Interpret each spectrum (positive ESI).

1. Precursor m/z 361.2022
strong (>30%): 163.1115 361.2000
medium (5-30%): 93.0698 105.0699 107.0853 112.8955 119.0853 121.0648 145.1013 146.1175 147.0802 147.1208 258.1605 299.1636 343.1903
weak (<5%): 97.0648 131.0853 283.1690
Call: Ion C21H29O5+, likely [M+H]+ of C21H28O5; structure open. (p = 0.99). RT 43 s.
Assigned peaks: 93.0698 = C7H9+; 97.0648 = C6H9O+; 105.0699 = C8H9+; 107.0853 = C8H11+; 119.0853 = C9H11+; 121.0648 = C8H9O+; 131.0853 = C10H11+; 145.1013 = C11H13+; 147.0802 = C10H11O+; 163.1115 = C11H15O+ (loss of C10H14O4); 283.1690 = C19H23O2+ (loss of C2H6O3); 299.1636 = C19H23O3+ (loss of C2H6O2); 343.1903 = C21H27O4+ (loss of H2O); 361.2000 = precursor
Possible structures for C21H28O5 [M+H]+ (probability): Cortisone, CC12CCC(=O)C=C1CCC1C2C(=O)CC2(C)C1CCC2(O)C(=O)CO, p=37%; COC1(C(=O)CO)CCC2C3CCC4=CC(=O)CCC4(C)C3C(=O)CC21, p=8%; CC12CCC(=O)C=C1CCC1C2C(O)CC23COC2(C(=O)CO)CCC13, p=6%; CC12CCC(=O)C=C1CCC1C2C(O)CC2(C)C1CC1OC12C(=O)CO, p=5%; other, p=44%

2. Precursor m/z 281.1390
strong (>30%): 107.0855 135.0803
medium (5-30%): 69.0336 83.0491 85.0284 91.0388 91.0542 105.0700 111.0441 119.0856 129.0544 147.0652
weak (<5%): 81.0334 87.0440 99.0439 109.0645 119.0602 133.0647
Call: Ion formula C15H21O5+; adduct and structure open. (p = 1.00). RT 46 s.
Assigned peaks: 69.0336 = C4H5O+; 83.0491 = C5H7O+ (loss of C10H14O4); 85.0284 = C4H5O2+ (loss of C11H16O3); 91.0388 = C3H7O3+ (loss of C12H14O2); 91.0542 = C7H7+ (loss of C8H14O5); 105.0700 = C8H9+ (loss of C7H12O5); 107.0855 = C8H11+ (loss of C7H10O5); 111.0441 = C6H7O2+ (loss of C9H14O3); 119.0856 = C9H11+ (loss of C6H10O5); 129.0544 = C6H9O3+ (loss of C9H12O2); 135.0803 = C9H11O+ (loss of C6H10O4); 147.0652 = C6H11O4+ (loss of C9H10O)
Possible structures for C15H22O6 [M+H-H2O]+ (probability): Cc1ccc(C2OC(CO)C(O)C(C(O)CO)O2)cc1C, p=27%; Cc1ccc(C2OCC(O)C(C(O)C(O)CO)O2)cc1C, p=9%; Cc1ccc(C2OCC(O)C(C(O)C(O)CO)O2)c(C)c1, p=7%; other, p=57%

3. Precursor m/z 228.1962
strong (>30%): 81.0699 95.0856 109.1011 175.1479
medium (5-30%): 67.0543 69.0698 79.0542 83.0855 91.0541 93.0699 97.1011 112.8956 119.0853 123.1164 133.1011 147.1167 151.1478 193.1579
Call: Ion formula C13H26NO2+; adduct and structure open. Class: Fatty Acyls. (p = 1.00). RT 49 s.
Assigned peaks: 67.0543 = C5H7+ (loss of C8H19NO2); 69.0698 = C5H9+ (loss of C8H17NO2); 79.0542 = C6H7+ (loss of C7H19NO2); 81.0699 = C6H9+ (loss of C7H17NO2); 83.0855 = C6H11+ (loss of C7H15NO2); 91.0541 = C7H7+ (loss of C6H19NO2); 93.0699 = C7H9+ (loss of C6H17NO2); 95.0856 = C7H11+ (loss of C6H15NO2); 97.1011 = C7H13+ (loss of C6H13NO2); 109.1011 = C8H13+ (loss of C5H13NO2); 119.0853 = C9H11+ (loss of C4H15NO2); 123.1164 = C9H15+ (loss of C4H11NO2); 133.1011 = C10H13+ (loss of C3H13NO2); 147.1167 = C11H15+ (loss of C2H11NO2); 151.1478 = C11H19+ (loss of C2H7NO2); 175.1479 = C13H19+ (loss of 2 H2O + NH3); 193.1579 = C13H21O+ (loss of H2O + NH3)

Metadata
MS platform: Thermo Fusion
Run type: standard
Method: positive ion mode
Material: metabolite standards
Study: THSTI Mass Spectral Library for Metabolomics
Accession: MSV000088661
